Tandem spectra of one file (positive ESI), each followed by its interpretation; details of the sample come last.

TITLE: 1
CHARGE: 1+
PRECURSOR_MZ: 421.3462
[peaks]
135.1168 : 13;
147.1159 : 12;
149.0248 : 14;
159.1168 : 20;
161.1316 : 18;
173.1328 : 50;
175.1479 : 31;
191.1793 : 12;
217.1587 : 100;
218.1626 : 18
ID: Ion formula C30H45O+; adduct and structure open. Estimated probability 0.98. Retention time: 599 s.
Assigned peaks: 217.1587 = C15H21O+; 191.1793 = C14H23+; 175.1479 = C13H19+; 173.1328 = C13H17+; 161.1316 = C12H17+; 159.1168 = C12H15+; 147.1159 = C11H15+; 135.1168 = C10H15+

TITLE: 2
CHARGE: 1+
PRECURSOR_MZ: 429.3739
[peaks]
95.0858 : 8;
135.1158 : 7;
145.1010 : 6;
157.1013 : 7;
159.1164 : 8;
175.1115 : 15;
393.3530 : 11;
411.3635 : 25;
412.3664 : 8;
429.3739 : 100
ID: Ion formula C29H49O2+; adduct and structure open. Estimated probability 1.00. Retention time: 592 s.
Assigned peaks: 429.3739 = precursor; 411.3635 = C29H47O+ loss of H2O; 393.3530 = C29H45+ loss of 2 H2O; 175.1115 = C12H15O+; 159.1164 = C12H15+; 157.1013 = C12H13+; 145.1010 = C11H13+; 135.1158 = C10H15+; 95.0858 = C7H11+

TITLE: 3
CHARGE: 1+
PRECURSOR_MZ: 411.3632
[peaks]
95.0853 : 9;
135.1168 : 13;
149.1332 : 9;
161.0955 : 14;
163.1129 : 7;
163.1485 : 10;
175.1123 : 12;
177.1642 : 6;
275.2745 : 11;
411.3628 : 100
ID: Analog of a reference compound (CC(C)CCCC(C)C1CCC2C3=CC=C4CC(=O)CCC4(C)C3CCC21C); mass difference +28.0313, +C2H4. Likely C29H46O, observed as [M+H]+. The scaffold is a hypothesis. Retention time: 660 s.
Assigned peaks: 411.3628 = precursor; 275.2745 = C20H35+; 177.1642 = C13H21+; 175.1123 = C12H15O+; 163.1485 = C12H19+; 163.1129 = C11H15O+; 161.0955 = C11H13O+; 149.1332 = C11H17+; 135.1168 = C10H15+; 95.0853 = C7H11+

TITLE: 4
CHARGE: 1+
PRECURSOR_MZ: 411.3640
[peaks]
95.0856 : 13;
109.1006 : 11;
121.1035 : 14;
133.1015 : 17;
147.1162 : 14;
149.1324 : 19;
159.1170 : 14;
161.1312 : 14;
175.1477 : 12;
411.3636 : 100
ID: Ion formula C29H47O+; adduct and structure open. Estimated probability 0.98. Retention time: 635 s.
Chance of each structure for C29H46O [M+H]+: C=CC(CCC(C)C1CCC2C3CC=C4CC(O)CCC4(C)C3CCC12C)=C(C)C: 0.16; CC(=CCC(C)C1CC1C)C1CCC2C3CC=C4CC(O)CCC4(C)C3CCC12C: 0.04; not listed: 0.80
Assigned peaks: 411.3636 = precursor; 175.1477 = C13H19+; 161.1312 = C12H17+; 159.1170 = C12H15+; 149.1324 = C11H17+; 147.1162 = C11H15+; 133.1015 = C10H13+; 109.1006 = C8H13+; 95.0856 = C7H11+

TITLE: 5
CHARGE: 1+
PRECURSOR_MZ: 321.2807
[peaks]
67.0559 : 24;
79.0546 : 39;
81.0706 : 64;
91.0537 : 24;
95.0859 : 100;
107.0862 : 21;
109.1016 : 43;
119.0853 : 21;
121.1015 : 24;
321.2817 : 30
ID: Ion formula C21H37O2+; adduct and structure open. Estimated probability 1.00. Retention time: 481 s.
Chance of each structure for C21H38O3 [M+H-H2O]+: 1,2-dihydroxyhenicosa-12,15-dien-4-one, CCCCCC=CCC=CCCCCCCCC(=O)CC(O)CO: 0.10; not listed: 0.90
Assigned peaks: 321.2817 = precursor; 121.1015 = C9H13+; 119.0853 = C9H11+; 109.1016 = C8H13+; 107.0862 = C8H11+; 95.0859 = C7H11+; 91.0537 = C7H7+; 81.0706 = C6H9+; 79.0546 = C6H7+; 67.0559 = C5H7+

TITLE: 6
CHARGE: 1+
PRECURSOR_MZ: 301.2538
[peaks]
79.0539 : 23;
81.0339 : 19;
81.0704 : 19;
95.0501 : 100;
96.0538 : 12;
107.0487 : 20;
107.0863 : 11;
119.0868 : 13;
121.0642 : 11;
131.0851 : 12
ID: Ion formula C21H33O+; adduct and structure open. Estimated probability 0.99. Retention time: 500 s.
Chance of each structure: 2-[(1E,8Z,11Z)-heptadeca-1,8,11-trienyl]furan, CCCCCC=CCC=CCCCCCC=Cc1ccco1 as [M+H]+: 0.44; 1,4-Epoxy-16-hydroxyheneicos-1,3,12,14-tetraene, CCCCCC(O)C=CC=CCCCCCCCc1ccco1 as [M+H-H2O]+: 0.09; not listed: 0.47
Assigned peaks: 131.0851 = C10H11+; 121.0642 = C8H9O+; 119.0868 = C9H11+; 107.0863 = C8H11+; 107.0487 = C7H7O+; 95.0501 = C6H7O+; 81.0704 = C6H9+; 81.0339 = C5H5O+; 79.0539 = C6H7+

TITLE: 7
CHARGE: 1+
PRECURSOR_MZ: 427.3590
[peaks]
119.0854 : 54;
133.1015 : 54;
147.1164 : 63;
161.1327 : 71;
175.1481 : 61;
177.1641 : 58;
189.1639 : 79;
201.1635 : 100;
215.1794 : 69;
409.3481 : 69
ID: Ion formula C29H47O2+; adduct and structure open. Estimated probability 1.00. Retention time: 520 s.
Assigned peaks: 409.3481 = C29H45O+ loss of H2O; 215.1794 = C16H23+; 201.1635 = C15H21+; 189.1639 = C14H21+; 177.1641 = C13H21+; 175.1481 = C13H19+; 161.1327 = C12H17+; 147.1164 = C11H15+; 133.1015 = C10H13+; 119.0854 = C9H11+

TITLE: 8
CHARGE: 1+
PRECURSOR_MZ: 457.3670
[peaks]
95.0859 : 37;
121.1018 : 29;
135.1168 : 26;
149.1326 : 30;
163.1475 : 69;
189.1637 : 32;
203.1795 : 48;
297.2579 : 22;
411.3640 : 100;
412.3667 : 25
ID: Ion C30H49O3+, likely [M+H]+ of C30H48O3; structure open. Estimated probability 0.95. Retention time: 500 s.
Chance of each structure for C30H48O3 [M+H]+: Oleanolic acid, CC1(C)CCC2(C(=O)O)CCC3(C)C(=CCC4C5(C)CCC(O)C(C)(C)C5CCC43C)C2C1: 0.30; Ursolic acid, CC1CCC2(C(=O)O)CCC3(C)C(=CCC4C5(C)CCC(O)C(C)(C)C5CCC43C)C2C1C: 0.15; CC(C)=C1CCC2(C(=O)O)CCC3(C)C(CCC4C5(C)CCC(O)C(C)(C)C5CCC43C)C12: 0.08; 28-oxoallobetulin, CC1(C)CCC23CCC4(C)C(CCC5C6(C)CCC(O)C(C)(C)C6CCC54C)C2C1OC3=O: 0.04; Maprounic acid, CC1(C)CCC2(C(=O)O)CC=C3C(C)(CCC4C3(C)CCC3C(C)(C)C(O)CCC43C)C2C1: 0.03; not listed: 0.40
Assigned peaks: 411.3640 = C29H47O+ loss of CH2O2; 297.2579 = C22H33+; 203.1795 = C15H23+; 189.1637 = C14H21+; 163.1475 = C12H19+; 149.1326 = C11H17+; 135.1168 = C10H15+; 121.1018 = C9H13+; 95.0859 = C7H11+

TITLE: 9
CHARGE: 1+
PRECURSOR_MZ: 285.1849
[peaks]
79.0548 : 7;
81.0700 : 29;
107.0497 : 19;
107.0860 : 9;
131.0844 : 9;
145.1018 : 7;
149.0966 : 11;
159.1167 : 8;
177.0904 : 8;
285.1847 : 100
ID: Level 3: C19H24O2 | [M+H]+ | Arimistane or isomer | CC12CCC3C(C(=O)C=C4C=CCCC43C)C1CCC2=O. Retention time: 357 s.
Assigned peaks: 285.1847 = precursor; 177.0904 = C11H13O2+; 159.1167 = C12H15+; 149.0966 = C10H13O+; 145.1018 = C11H13+; 131.0844 = C10H11+; 107.0497 = C7H7O+; 81.0700 = C6H9+; 79.0548 = C6H7+

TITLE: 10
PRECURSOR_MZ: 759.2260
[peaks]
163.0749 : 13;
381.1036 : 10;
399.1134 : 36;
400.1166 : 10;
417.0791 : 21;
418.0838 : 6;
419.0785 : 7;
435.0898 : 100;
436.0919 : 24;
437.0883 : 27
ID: No confident match or formula. Retention time: 432 s.

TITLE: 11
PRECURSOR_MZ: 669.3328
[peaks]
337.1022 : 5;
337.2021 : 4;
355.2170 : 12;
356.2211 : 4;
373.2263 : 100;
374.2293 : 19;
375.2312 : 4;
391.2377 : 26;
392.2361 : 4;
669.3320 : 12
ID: No confident match or formula. Retention time: 394 s.

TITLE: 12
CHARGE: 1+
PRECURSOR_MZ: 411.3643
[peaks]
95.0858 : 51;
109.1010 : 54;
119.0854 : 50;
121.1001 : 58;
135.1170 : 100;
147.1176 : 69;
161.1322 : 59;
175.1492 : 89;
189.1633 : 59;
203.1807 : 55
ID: Ion C29H47O+, likely [M+H]+ of C29H46O; structure open. Estimated probability 0.81. Retention time: 515 s.
Chance of each structure for C29H46O [M+H]+: CC1(C)CCC2CCC3(C)C(=CCC4C5(C)CCC(=O)C(C)(C)C5CCC43C)C2C1: 0.29; CC1CCC2(C)CCC3(C)C(=CCC4C5(C)CCC(=O)C(C)C5CCC43C)C2C1C: 0.03; not listed: 0.68
Assigned peaks: 203.1807 = C15H23+; 189.1633 = C14H21+; 175.1492 = C13H19+; 161.1322 = C12H17+; 147.1176 = C11H15+; 135.1170 = C10H15+; 121.1001 = C9H13+; 119.0854 = C9H11+; 109.1010 = C8H13+; 95.0858 = C7H11+

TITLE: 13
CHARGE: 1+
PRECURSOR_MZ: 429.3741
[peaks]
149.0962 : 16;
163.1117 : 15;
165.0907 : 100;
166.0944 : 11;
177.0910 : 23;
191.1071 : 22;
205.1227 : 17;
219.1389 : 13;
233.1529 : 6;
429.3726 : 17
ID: Ion formula C29H49O2+; adduct and structure open. Estimated probability 0.99. Retention time: 628 s.
Chance of each structure: Cc1c(C)c2c(c(C)c1O)C=CC(C)(CCCC(C)CCCC(C)CCCC(C)C)O2 as [M+H]+: 0.12; Tocopherylquinone, CC1=C(C)C(=O)C(CCC(C)(O)CCCC(C)CCCC(C)CCCC(C)C)=C(C)C1=O as [M+H-H2O]+: 0.09; Cc1c(C)c2c(c(C)c1O)CCC(C)(CCCC(C)CCCC(C)CCCC(C)(C)O)O2 as [M+H-H2O]+: 0.04; 13-hydroxy-alpha-tocopherol, Cc1c(C)c2c(c(C)c1O)CCC(C)(CCCC(C)CCCC(C)CCCC(C)CO)O2 as [M+H-H2O]+: 0.03; not listed: 0.72
Assigned peaks: 429.3726 = precursor; 233.1529 = C15H21O2+; 219.1389 = C14H19O2+; 205.1227 = C13H17O2+; 191.1071 = C12H15O2+; 177.0910 = C11H13O2+; 165.0907 = C10H13O2+; 163.1117 = C11H15O+; 149.0962 = C10H13O+

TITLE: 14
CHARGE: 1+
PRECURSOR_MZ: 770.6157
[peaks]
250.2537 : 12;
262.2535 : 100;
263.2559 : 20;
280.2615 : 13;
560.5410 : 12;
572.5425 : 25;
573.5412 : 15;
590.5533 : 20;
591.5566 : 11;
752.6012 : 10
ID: Lipid HexCer 38:2;O3 (C44H83NO9, [M+H]+); chains and positions are not fixed. Estimated probability 0.99. Retention time: 662 s.
Assigned peaks: 752.6012 = C44H82NO8+ loss of H2O; 590.5533 = C38H72NO3+; 572.5425 = C38H70NO2+; 560.5410 = C37H70NO2+; 280.2615 = C18H34NO+; 262.2535 = C18H32N+; 250.2537 = C17H32N+

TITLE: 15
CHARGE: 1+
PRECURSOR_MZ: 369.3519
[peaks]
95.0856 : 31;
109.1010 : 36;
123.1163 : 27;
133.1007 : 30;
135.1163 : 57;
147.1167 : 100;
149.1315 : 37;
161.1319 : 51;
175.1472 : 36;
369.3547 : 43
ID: Ion formula C27H45+; adduct and structure open. Likely class: Steroids and steroid derivatives. Estimated probability 1.00. Retention time: 655 s.
Assigned peaks: 369.3547 = precursor; 175.1472 = C13H19+; 161.1319 = C12H17+; 149.1315 = C11H17+; 147.1167 = C11H15+; 135.1163 = C10H15+; 133.1007 = C10H13+; 123.1163 = C9H15+; 109.1010 = C8H13+; 95.0856 = C7H11+

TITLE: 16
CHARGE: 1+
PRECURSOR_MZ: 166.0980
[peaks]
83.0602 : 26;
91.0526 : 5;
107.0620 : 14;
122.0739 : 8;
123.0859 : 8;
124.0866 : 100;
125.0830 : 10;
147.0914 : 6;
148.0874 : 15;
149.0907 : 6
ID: Ion C8H12N3O+, likely [M+H]+ of C8H11N3O; structure open. Estimated probability 0.97. Retention time: 788 s.
Assigned peaks: 148.0874 = C8H10N3+ loss of H2O; 124.0866 = C6H10N3+ loss of C2H2O; 107.0620 = C6H7N2+ loss of C2H5NO; 91.0526 = C7H7+ loss of CH5N3O; 83.0602 = C4H7N2+ loss of C4H5NO

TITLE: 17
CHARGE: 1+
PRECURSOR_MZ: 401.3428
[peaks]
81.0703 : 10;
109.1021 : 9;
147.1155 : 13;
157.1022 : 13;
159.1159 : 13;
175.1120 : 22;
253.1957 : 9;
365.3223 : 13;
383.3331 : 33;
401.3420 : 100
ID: Ion C27H45O2+, likely [M+H]+ of C27H44O2; structure open. Estimated probability 0.94. Retention time: 563 s.
Chance of each structure for C27H44O2 [M+H]+: 7-Oxocholesterol, CC(C)CCCC(C)C1CCC2C3C(=O)C=C4CC(O)CCC4(C)C3CCC12C: 0.38; CC(C)CCCC(C)C1CCC2C3=C(C(=O)CC21C)C1(C)CC(O)CCC1CC3: 0.14; CC(C)CCCC(C)C1CCC2C3CC=C4CC(O)CCC4(C)C3C(=O)CC12C: 0.07; CC(C)CCCC(C)C1CCC2C3C(=O)C=C4CCCC(O)C4(C)C3CCC12C: 0.04; not listed: 0.37
Assigned peaks: 401.3420 = precursor; 383.3331 = C27H43O+ loss of H2O; 365.3223 = C27H41+ loss of 2 H2O; 175.1120 = C12H15O+; 159.1159 = C12H15+; 157.1022 = C12H13+; 147.1155 = C11H15+; 109.1021 = C8H13+; 81.0703 = C6H9+

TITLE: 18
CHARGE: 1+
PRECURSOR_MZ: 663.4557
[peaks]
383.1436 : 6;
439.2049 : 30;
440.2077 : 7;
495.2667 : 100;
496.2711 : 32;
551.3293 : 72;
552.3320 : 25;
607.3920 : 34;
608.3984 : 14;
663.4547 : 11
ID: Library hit: Tris(2,4-di-tert-butylphenyl)phosphate; C42H63O4P; [M+H]+; CC(C)(C)c1ccc(OP(=O)(Oc2ccc(C(C)(C)C)cc2C(C)(C)C)Oc2ccc(C(C)(C)C)cc2C(C)(C)C)c(C(C)(C)C)c1. Retention time: 702 s.
Assigned peaks: 663.4547 = precursor; 607.3920 = C38H56O4P+ loss of C4H8; 551.3293 = C34H48O4P+; 495.2667 = C30H40O4P+; 439.2049 = C26H32O4P+; 383.1436 = C22H24O4P+

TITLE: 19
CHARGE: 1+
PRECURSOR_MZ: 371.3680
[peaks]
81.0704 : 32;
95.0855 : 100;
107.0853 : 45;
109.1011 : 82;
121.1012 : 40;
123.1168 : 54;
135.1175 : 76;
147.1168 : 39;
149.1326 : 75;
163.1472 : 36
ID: Ion formula C27H47+; adduct and structure open. Estimated probability 1.00. Retention time: 659 s.
Assigned peaks: 163.1472 = C12H19+; 149.1326 = C11H17+; 147.1168 = C11H15+; 135.1175 = C10H15+; 123.1168 = C9H15+; 121.1012 = C9H13+; 109.1011 = C8H13+; 107.0853 = C8H11+; 95.0855 = C7H11+; 81.0704 = C6H9+

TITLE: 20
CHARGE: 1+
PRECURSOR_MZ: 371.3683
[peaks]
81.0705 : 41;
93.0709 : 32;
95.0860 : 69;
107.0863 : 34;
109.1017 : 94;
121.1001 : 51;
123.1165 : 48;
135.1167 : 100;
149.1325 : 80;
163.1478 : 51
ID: Ion formula C27H47+; adduct and structure open. Likely class: Steroids and steroid derivatives. Estimated probability 1.00. Retention time: 671 s.
Assigned peaks: 163.1478 = C12H19+; 149.1325 = C11H17+; 135.1167 = C10H15+; 123.1165 = C9H15+; 121.1001 = C9H13+; 109.1017 = C8H13+; 107.0863 = C8H11+; 95.0860 = C7H11+; 93.0709 = C7H9+; 81.0705 = C6H9+

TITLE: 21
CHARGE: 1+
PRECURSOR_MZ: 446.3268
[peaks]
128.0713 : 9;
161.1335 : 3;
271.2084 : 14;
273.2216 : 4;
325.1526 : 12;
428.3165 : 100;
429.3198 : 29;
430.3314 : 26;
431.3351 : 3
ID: Ion formula C27H44NO4+; adduct and structure open. Estimated probability 0.99. Retention time: 285 s.
Assigned peaks: 428.3165 = C27H42NO3+ loss of H2O; 271.2084 = C19H27O+; 128.0713 = C6H10NO2+

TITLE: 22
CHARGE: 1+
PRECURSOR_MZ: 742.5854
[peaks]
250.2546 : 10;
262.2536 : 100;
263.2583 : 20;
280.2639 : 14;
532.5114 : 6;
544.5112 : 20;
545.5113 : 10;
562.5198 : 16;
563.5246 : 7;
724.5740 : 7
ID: Ion C42H80NO9+, likely [M+H]+ of C42H79NO9; structure open. Estimated probability 1.00. Retention time: 625 s.
Assigned peaks: 724.5740 = C42H78NO8+ loss of H2O; 562.5198 = C36H68NO3+; 544.5112 = C36H66NO2+; 532.5114 = C35H66NO2+; 280.2639 = C18H34NO+; 262.2536 = C18H32N+; 250.2546 = C17H32N+

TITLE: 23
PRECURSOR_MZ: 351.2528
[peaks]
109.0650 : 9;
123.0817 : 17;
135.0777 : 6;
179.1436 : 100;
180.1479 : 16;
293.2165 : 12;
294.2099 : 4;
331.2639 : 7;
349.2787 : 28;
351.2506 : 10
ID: Unassigned. Retention time: 460 s.

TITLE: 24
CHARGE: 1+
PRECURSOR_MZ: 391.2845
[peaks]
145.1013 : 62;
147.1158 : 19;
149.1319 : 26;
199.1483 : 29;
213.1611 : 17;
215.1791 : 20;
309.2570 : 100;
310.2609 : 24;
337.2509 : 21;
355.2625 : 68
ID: C24H38O4, seen as [M+H]+. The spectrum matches 12-Ketolithocholic acid, CC(CCC(=O)O)C1CCC2C3CCC4CC(O)CCC4(C)C3CC(=O)C12C (MSI level 2). Retention time: 367 s.
Assigned peaks: 355.2625 = C24H35O2+ loss of 2 H2O; 337.2509 = C24H33O+ loss of 3 H2O; 309.2570 = C23H33+ loss of CH6O4; 215.1791 = C16H23+; 213.1611 = C16H21+; 199.1483 = C15H19+; 149.1319 = C11H17+; 147.1158 = C11H15+; 145.1013 = C11H13+

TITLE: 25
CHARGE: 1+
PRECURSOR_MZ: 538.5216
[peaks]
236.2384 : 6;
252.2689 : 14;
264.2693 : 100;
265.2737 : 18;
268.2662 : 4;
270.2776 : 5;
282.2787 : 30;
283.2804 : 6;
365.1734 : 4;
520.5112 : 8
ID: Cer 18:1;O2/16:0, C34H67NO3, [M+H]+; ceramide by its class-specific fragments. Double-bond positions are not determined. Retention time: 677 s.
Assigned peaks: 520.5112 = C34H66NO2+ loss of H2O; 282.2787 = C18H36NO+; 270.2776 = C17H36NO+; 264.2693 = C18H34N+; 252.2689 = C17H34N+; 236.2384 = C16H30N+

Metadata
Species: Homo sapiens
Mass spectrometer: maXis
Study design: Untargeted LC-MS/MS metabolomics of human fecal samples extracted with methanol.
Preparation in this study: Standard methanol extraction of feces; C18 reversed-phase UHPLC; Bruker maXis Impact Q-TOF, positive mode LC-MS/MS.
This injection: material: feces; method: C18 RP-UHPLC, positive mode, maXis Impact; extract: methanol
Project: DDW fecal samples
